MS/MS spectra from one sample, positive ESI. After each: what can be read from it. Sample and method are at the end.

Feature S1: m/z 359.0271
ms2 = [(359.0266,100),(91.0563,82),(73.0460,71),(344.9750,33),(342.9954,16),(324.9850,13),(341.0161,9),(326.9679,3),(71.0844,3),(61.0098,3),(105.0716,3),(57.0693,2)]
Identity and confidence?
Unknown. Retention time: 4.8 min.

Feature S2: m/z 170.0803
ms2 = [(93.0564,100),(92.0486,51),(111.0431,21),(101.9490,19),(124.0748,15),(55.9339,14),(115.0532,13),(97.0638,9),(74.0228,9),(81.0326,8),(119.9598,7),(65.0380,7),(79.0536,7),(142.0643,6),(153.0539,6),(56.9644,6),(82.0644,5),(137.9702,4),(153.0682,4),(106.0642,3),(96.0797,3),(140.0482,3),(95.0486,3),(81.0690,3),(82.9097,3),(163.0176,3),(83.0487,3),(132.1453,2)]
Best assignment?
The ion is C8H12NO3+. Retention time: 4.7 min.
Fragment ions: 65.0380: C5H5+ (loss of C3H7NO3); 74.0228: C2H4NO2+ (loss of C6H8O); 79.0536: C6H7+ (loss of C2H5NO3); 81.0326: C5H5O+ (loss of C3H7NO2); 82.0644: C5H8N+ (loss of C3H4O3); 92.0486: C6H6N+ (loss of C2H6O3); 93.0564: C6H7N+•; 97.0638: C6H9O+ (loss of C2H3NO2); 111.0431: C6H7O2+ (loss of C2H5NO); 124.0748: C7H10NO+ (loss of CH2O2); 153.0539: C8H9O3+ (loss of NH3)

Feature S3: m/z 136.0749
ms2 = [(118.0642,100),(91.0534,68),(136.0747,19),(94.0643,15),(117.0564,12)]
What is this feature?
The ion is C8H10NO+. Class: Organooxygen compounds. Possibly formed in the source. Retention time: 4.5 min.
Fragment ions: 91.0534: C7H7+ (loss of CH3NO); 94.0643: C6H8N+ (loss of C2H2O); 117.0564: C8H7N+•; 118.0642: C8H8N+ (loss of H2O); 136.0747: precursor

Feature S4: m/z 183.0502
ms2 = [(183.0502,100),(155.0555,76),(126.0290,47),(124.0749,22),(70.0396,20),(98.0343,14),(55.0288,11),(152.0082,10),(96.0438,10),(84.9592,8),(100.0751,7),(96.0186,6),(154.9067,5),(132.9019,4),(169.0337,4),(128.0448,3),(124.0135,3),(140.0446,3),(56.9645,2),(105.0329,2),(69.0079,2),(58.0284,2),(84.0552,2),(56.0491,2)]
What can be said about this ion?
Tentative: 1-methyluric acid (C6H6N4O3, [M+H]+), O=c1c2[nH]c(=O)[nH]c2[nH]c(=O)n1C, or a close isomer. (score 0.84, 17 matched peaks). Retention time: 4.7 min.
Fragment ions: 55.0288: C2H3N2+ (loss of C4H4N2O3); 58.0284: C2H4NO+ (loss of C4H3N3O2); 69.0079: C2HN2O+ (loss of C4H6N2O2); 84.0552: C3H6N3+ (loss of C3HNO3); 96.0186: C3H2N3O+ (loss of C3H5NO2); 98.0343: C3H4N3O+ (loss of C3H3NO2); 124.0135: C4H2N3O2+ (loss of C2H5NO); 126.0290: C4H4N3O2+ (loss of C2H3NO); 128.0448: C4H6N3O2+ (loss of C2HNO); 140.0446: C5H6N3O2+ (loss of HNCO); 155.0555: C5H7N4O2+ (loss of CO); 183.0502: precursor

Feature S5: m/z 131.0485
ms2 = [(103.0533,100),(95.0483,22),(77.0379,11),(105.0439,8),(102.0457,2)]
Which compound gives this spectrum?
The ion is C9H7O+. Retention time: 5.0 min.
Fragment ions: 77.0379: C6H5+ (loss of C3H2O); 103.0533: C8H7+ (loss of CO)

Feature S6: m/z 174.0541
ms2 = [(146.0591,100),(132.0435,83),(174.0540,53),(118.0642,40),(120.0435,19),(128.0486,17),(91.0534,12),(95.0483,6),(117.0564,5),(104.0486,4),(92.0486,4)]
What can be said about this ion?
The ion is C10H8NO2+. Possibly formed in the source. Retention time: 4.6 min.
Fragment ions: 91.0534: C7H7+ (loss of C3HNO2); 92.0486: C6H6N+ (loss of C4H2O2); 104.0486: C7H6N+ (loss of C3H2O2); 118.0642: C8H8N+ (loss of C2O2); 120.0435: C7H6NO+ (loss of C3H2O); 128.0486: C9H6N+ (loss of CH2O2); 132.0435: C8H6NO+ (loss of C2H2O); 146.0591: C9H8NO+ (loss of CO); 174.0540: precursor

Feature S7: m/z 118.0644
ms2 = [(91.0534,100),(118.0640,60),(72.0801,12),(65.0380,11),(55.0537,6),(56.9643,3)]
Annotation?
The ion is C8H8N+. Retention time: 4.5 min.
Fragment ions: 65.0380: C5H5+ (loss of C3H3N); 91.0534: C7H7+ (loss of HCN); 118.0640: precursor

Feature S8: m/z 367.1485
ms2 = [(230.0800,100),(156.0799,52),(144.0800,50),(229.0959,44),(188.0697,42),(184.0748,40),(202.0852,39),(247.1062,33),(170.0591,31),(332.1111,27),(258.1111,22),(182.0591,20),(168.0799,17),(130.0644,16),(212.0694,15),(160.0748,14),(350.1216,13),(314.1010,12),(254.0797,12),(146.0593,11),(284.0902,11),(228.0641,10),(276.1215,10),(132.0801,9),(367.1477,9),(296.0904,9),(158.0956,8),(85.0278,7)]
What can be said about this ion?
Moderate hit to 1-beta-D-Glucopyranosyl-L-tryptophan, NC(Cc1cn(C2OC(CO)C(O)C(O)C2O)c2ccccc12)C(=O)O; C17H22N2O7 as [M+H]+. The formula is firmer than the structure. Retention time: 4.7 min.
Fragment ions: 85.0278: C4H5O2+; 130.0644: C9H8N+; 132.0801: C9H10N+; 144.0800: C10H10N+; 146.0593: C9H8NO+; 156.0799: C11H10N+; 158.0956: C11H12N+; 160.0748: C10H10NO+; 168.0799: C12H10N+ (loss of C5H13NO7); 170.0591: C11H8NO+ (loss of C6H15NO6); 182.0591: C12H8NO+ (loss of C5H15NO6); 184.0748: C12H10NO+ (loss of C5H13NO6); 188.0697: C11H10NO2+ (loss of C6H13NO5); 202.0852: C12H12NO2+ (loss of C5H11NO5); 229.0959: C13H13N2O2+ (loss of C4H10O5); 230.0800: C13H12NO3+ (loss of C4H11NO4); 258.1111: C15H16NO3+ (loss of C2H7NO4); 276.1215: C15H18NO4+ (loss of C2H5NO3); 314.1010: C17H16NO5+ (loss of 2 H2O + NH3); 332.1111: C17H18NO6+ (loss of H2O + NH3); 367.1477: precursor

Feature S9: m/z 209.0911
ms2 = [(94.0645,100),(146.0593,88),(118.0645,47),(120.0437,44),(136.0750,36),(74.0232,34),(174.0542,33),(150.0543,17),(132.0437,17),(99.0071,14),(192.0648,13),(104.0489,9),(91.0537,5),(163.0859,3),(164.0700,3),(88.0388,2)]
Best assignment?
C10H12N2O3, seen as [M+H]+. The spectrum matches Kynurenine, c1(N)ccccc1C(=O)CC(N)C(=O)O (MSI level 2). Regioisomers cannot be ruled out by MS2. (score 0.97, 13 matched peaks). Retention time: 4.5 min.
Fragment ions: 74.0232: C2H4NO2+ (loss of C8H9NO); 94.0645: C6H8N+ (loss of C4H5NO3); 99.0071: C4H3O3+ (loss of C6H10N2); 104.0489: C7H6N+ (loss of C3H7NO3); 118.0645: C8H8N+ (loss of C2H5NO3); 120.0437: C7H6NO+ (loss of C3H7NO2); 132.0437: C8H6NO+ (loss of C2H7NO2); 136.0750: C8H10NO+ (loss of C2H3NO2); 146.0593: C9H8NO+ (loss of CH5NO2); 150.0543: C8H8NO2+ (loss of C2H5NO); 164.0700: C9H10NO2+ (loss of CH3NO); 174.0542: C10H8NO2+ (loss of H2O + NH3); 192.0648: C10H10NO3+ (loss of NH3)

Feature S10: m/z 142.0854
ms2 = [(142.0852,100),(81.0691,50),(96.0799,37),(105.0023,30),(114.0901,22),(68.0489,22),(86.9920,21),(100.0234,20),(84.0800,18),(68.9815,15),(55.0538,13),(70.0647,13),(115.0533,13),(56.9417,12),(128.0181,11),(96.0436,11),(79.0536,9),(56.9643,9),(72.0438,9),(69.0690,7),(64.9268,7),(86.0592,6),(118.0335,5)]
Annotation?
The ion is C7H12NO2+. Retention time: 4.6 min.
Fragment ions: 55.0538: C4H7+ (loss of C3H5NO2); 68.0489: C4H6N+ (loss of C3H6O2); 69.0690: C5H9+ (loss of C2H3NO2); 70.0647: C4H8N+ (loss of C3H4O2); 72.0438: C3H6NO+ (loss of C4H6O); 79.0536: C6H7+ (loss of CH5NO2); 81.0691: C6H9+ (loss of CH3NO2); 84.0800: C5H10N+ (loss of C2H2O2); 86.0592: C4H8NO+ (loss of C3H4O); 96.0436: C5H6NO+ (loss of C2H6O); 96.0799: C6H10N+ (loss of CH2O2); 114.0901: C6H12NO+ (loss of CO); 142.0852: precursor

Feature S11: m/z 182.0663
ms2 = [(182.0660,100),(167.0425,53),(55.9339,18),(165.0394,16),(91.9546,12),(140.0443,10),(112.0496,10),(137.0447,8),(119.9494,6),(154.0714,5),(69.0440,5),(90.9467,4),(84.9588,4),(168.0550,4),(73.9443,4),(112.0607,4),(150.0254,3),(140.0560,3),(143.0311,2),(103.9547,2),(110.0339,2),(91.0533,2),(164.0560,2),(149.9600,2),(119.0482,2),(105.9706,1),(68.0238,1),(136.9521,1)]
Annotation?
Likely formula C6H7N5O2 ([M+H]+, ion C6H8N5O2+). Retention time: 4.6 min.
Candidates for C6H7N5O2 [M+H]+, with the chance of each: 0.10 2-imino-7-methyl-3H-purine-6,8-diol, Cn1c(=O)[nH]c2[nH]c(N)nc(=O)c21; 0.90 none of these
Fragment ions: 69.0440: C3H5N2+ (loss of C3H3N3O2); 112.0496: C4H6N3O+ (loss of C2H2N2O); 137.0447: C5H5N4O+ (loss of CH3NO); 140.0443: C5H6N3O2+ (loss of CH2N2); 154.0714: C5H8N5O+ (loss of CO); 165.0394: C6H5N4O2+ (loss of NH3); 167.0425: C5H5N5O2+•; 182.0660: precursor

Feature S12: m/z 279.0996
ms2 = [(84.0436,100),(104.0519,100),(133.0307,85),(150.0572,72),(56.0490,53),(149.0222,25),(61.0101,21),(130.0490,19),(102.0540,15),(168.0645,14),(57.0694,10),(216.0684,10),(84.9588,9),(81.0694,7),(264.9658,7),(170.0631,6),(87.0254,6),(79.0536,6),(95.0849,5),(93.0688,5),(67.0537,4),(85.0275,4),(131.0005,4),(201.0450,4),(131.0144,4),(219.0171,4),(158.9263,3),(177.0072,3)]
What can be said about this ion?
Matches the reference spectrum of gamma-Glutamylmethionine. Formula C10H18N2O5S, ion [M+H]+, structure C(N)(CCC(=O)NC(CCSC)C(=O)O)C(=O)O. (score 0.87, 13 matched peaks). Retention time: 4.8 min.
Fragment ions: 56.0490: C3H6N+; 61.0101: C2H5S+; 84.0436: C4H6NO+ (loss of C6H13NO4S); 87.0254: C4H7S+ (loss of C6H12N2O5); 102.0540: C4H8NO2+ (loss of C6H11NO3S); 104.0519: C4H10NS+ (loss of C6H9NO5); 130.0490: C5H8NO3+ (loss of C5H11NO2S); 133.0307: C5H9O2S+ (loss of C5H10N2O3); 149.0222: C8H5O3+ (loss of C2H14N2O2S); 150.0572: C5H12NO2S+ (loss of C5H7NO3); 168.0645: C8H10NO3+ (loss of C2H9NO2S); 170.0631: C8H12NOS+ (loss of C2H7NO4)

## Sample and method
Organism: Homo sapiens
Mass spectrometer: Orbitrap Fusion Lumos
Extract: cold ethanol protein precipitation
Method: C18 HSS T3, positive mode
Material: plasma (NIST SRM 1950)
Title: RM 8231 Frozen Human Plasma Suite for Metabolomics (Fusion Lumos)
